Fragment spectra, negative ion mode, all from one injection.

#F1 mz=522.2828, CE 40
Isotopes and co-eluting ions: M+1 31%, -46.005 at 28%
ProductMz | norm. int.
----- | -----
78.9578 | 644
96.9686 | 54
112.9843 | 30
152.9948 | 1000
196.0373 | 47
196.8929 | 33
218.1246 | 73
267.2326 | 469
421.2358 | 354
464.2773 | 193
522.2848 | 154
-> Main product ions: 464.2773 C22H43NO7P-, 267.2326 C17H31O2-, 152.9948 C3H6O5P-, 78.9578 O3P-. Ion formula C24H45NO9P-; adduct and structure open. Likely class: Glycerophospholipids. Retention time: 9.3 min.

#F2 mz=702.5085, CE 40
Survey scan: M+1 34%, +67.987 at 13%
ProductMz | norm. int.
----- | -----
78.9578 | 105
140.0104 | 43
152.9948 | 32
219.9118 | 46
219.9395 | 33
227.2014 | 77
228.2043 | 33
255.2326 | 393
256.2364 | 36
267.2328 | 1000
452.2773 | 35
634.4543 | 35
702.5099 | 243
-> phosphatidylethanolamine; PE 16:0_17:1; C38H74NO8P; [M-H]-. Retention time: 10.8 min.

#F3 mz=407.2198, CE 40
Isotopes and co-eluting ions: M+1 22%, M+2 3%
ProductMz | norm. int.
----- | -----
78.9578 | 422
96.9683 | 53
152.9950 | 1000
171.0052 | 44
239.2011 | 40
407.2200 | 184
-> Fragments: 152.9950 C3H6O5P-, 78.9578 O3P-. Ion formula C19H36O7P-; adduct and structure open. Likely class: Glycerophospholipids. Possibly formed in the source. Retention time: 8.9 min.

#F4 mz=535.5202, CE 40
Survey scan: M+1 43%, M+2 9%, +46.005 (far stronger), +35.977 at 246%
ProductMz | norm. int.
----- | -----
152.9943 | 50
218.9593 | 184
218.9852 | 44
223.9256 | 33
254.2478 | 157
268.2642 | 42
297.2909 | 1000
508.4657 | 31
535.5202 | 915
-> Ion C34H67N2O2-, likely [M-H]- of C34H68N2O2; structure open. Retention time: 9.8 min.
Possible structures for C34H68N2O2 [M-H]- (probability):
N-[2-(hexadecanoylamino)ethyl]hexadecanamide, CCCCCCCCCCCCCCCC(=O)NCCNC(=O)CCCCCCCCCCCCCCC: 31%
none of these: 69%

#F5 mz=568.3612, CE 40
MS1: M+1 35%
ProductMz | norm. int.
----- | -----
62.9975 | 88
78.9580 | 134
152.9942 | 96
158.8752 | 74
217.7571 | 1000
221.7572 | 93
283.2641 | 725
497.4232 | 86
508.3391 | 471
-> Level 3: LPC 18:0 | C26H54NO7P | [M+HCOO]-. Retention time: 10.3 min.

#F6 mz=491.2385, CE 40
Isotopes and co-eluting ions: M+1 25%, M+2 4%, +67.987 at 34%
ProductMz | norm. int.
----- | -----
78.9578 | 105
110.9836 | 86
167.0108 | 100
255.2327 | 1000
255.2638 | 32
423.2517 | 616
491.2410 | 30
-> Ion C21H41NaO9P-, likely [M-H+HCOONa]- of C20H41O7P; structure open. Another ion of the same compound would help confirm this. Retention time: 10.6 min.

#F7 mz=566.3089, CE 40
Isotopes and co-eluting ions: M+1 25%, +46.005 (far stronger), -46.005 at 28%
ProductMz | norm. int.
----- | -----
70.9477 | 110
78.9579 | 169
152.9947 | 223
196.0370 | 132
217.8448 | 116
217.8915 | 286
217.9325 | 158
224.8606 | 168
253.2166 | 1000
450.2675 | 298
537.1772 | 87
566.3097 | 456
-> Ion formula C26H49NO10P-; adduct and structure open. Another ion of the same compound would help confirm this. Retention time: 8.6 min.

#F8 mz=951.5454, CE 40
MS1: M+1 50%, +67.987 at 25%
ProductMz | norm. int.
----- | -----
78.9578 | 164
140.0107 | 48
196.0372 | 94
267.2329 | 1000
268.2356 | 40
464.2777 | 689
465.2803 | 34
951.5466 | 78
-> Ion formula C44H86N2NaO14P2-; adduct and structure open. Another ion of the same compound would help confirm this. Retention time: 9.2 min.

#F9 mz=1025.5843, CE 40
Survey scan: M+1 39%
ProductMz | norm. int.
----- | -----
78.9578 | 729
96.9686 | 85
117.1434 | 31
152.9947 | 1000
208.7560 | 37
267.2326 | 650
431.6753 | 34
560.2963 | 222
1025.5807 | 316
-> Unassigned. Retention time: 10.1 min.

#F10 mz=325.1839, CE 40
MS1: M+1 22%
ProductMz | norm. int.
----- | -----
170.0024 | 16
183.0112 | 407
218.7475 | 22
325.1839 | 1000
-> Ion C18H29O3S-, likely [M-H]- of C18H30O3S; structure open. Retention time: 9.2 min.
Possible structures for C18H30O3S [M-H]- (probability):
4-dodecan-3-ylbenzenesulfonic acid, CCCCCCCCCC(CC)c1ccc(S(=O)(=O)O)cc1: 17%
4-dodecan-6-ylbenzenesulfonic acid, CCCCCCC(CCCCC)c1ccc(S(=O)(=O)O)cc1: 12%
4-dodecan-2-ylbenzenesulfonic acid, CCCCCCCCCCC(C)c1ccc(S(=O)(=O)O)cc1: 6%
Dodecylbenzenesulfonic acid, CCCCCCCCCCCCc1ccc(S(=O)(=O)O)cc1: 5%
none of these: 60%

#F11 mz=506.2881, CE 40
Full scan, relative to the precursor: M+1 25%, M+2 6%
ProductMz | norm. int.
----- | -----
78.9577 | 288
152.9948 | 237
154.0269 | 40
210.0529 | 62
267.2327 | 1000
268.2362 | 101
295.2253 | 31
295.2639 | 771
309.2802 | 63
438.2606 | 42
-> Ion C24H45NO8P-, likely [M-H]- of C24H46NO8P; structure open. Retention time: 10.2 min.
Possible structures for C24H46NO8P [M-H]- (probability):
CCCCCCCC=CCCCCCCCC(=O)OCC(O)COP(=O)(O)OCCNC(C)=O: 17%
CCCCCCC1CC1CCCCCCCC(=O)OCC(COP(=O)(O)OCCNC)OC=O (in silico): 4%
CCCCCCCC=CCCCCCCCC(=O)NCCOP(=O)(O)OCC(O)COC(C)=O: 3%
none of these: 76%

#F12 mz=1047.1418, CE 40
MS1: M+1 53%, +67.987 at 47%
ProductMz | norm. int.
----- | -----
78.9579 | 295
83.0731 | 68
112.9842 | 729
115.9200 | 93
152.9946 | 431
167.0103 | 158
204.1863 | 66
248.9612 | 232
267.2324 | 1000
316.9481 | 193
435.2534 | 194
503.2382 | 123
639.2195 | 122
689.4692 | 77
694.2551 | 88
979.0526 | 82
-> Unknown. Retention time: 10.5 min.

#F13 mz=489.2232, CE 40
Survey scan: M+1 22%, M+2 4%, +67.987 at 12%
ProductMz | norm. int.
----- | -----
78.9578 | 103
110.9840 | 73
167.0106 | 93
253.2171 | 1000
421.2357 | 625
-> Ion C21H39NaO9P-, likely [M-H+HCOONa]- of C20H39O7P; structure open. Another ion of the same compound would help confirm this. Retention time: 9.4 min.

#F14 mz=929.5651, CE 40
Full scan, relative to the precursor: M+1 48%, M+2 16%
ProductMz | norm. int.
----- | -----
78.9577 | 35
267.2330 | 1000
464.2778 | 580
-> Ion formula C44H87N2O14P2-; adduct and structure open. Retention time: 9.0 min.

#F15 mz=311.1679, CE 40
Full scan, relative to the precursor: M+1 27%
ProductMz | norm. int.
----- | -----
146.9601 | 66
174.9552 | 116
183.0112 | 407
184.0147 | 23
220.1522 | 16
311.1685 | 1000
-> Ion C17H27O3S-, likely [M-H]- of C17H28O3S; structure open. Retention time: 8.7 min.
Possible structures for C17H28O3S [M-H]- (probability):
4-undecan-3-ylbenzenesulfonic acid, CCCCCCCCC(CC)c1ccc(S(=O)(=O)O)cc1: 12%
4-undecan-6-ylbenzenesulfonic acid, CCCCCC(CCCCC)c1ccc(S(=O)(=O)O)cc1: 11%
4-undecan-2-ylbenzenesulfonic acid, CCCCCCCCCC(C)c1ccc(S(=O)(=O)O)cc1: 6%
C11-LAS, CCCCCCC(CCCC)c1ccc(S(=O)(=O)O)cc1: 5%
none of these: 66%

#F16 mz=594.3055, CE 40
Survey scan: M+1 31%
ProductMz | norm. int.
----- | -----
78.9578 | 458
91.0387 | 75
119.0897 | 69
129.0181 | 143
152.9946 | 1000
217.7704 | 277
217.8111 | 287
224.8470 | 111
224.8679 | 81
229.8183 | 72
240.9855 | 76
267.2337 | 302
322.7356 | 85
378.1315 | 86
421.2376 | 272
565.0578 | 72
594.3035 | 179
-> Ion C27H49NO11P-, likely [M-H]- of C27H50NO11P; structure open. Retention time: 9.4 min.

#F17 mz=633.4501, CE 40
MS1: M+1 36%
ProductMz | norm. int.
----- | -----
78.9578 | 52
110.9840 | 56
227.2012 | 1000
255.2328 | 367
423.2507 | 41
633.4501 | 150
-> Peaks explained: 423.2507 C20H40O7P-, 255.2328 C16H31O2-, 227.2012 C14H27O2-, 110.9840 CH4O4P-, 78.9578 O3P-. Ion formula C34H66O8P-; adduct and structure open. Likely class: Glycerophospholipids. Retention time: 10.6 min.

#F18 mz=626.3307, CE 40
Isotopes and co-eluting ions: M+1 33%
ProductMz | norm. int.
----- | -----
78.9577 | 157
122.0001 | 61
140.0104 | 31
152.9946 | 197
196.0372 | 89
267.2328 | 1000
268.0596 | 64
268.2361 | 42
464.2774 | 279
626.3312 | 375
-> Ion C28H53NO12P-, likely [M-H]- of C28H54NO12P; structure open. Likely class: Glycerophospholipids. Retention time: 8.8 min.

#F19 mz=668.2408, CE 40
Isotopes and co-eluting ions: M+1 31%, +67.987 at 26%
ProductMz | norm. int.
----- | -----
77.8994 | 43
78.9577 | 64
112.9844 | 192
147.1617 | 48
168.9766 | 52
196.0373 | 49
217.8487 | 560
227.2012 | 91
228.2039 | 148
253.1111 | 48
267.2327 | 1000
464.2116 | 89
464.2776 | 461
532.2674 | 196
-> Unassigned. Retention time: 9.0 min.

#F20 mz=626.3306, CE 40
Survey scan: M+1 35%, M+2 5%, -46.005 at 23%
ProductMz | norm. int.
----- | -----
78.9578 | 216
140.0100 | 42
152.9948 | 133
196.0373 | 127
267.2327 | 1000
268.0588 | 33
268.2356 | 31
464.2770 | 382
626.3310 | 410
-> Assigned ions: 464.2770 C22H43NO7P-, 267.2327 C17H31O2-. Ion formula C28H53NO12P-; adduct and structure open. Retention time: 9.2 min.

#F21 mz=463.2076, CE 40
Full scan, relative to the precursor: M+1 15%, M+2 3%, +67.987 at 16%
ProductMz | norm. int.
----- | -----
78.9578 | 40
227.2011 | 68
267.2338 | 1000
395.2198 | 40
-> Ion C19H37NaO9P-, likely [M-H+HCOONa]- of C18H37O7P; structure open. Another ion of the same compound would help confirm this. Retention time: 9.1 min.

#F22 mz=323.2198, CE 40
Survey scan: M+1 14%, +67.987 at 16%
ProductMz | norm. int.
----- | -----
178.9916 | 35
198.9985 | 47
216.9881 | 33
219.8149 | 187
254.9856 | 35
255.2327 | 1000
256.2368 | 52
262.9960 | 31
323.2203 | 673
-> Ion formula C17H32NaO4-; adduct and structure open. Likely class: Fatty Acyls. Another ion of the same compound would help confirm this. Retention time: 10.4 min.

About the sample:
Organism or sample type: Edwardsiella tarda
Acquired on: Agilent 6470A
Strain: ATCC 15947
Treatment: exogenous L-arginine
Medium: M9 minimal medium
Time: 5 h
Material: Bacterial cells
This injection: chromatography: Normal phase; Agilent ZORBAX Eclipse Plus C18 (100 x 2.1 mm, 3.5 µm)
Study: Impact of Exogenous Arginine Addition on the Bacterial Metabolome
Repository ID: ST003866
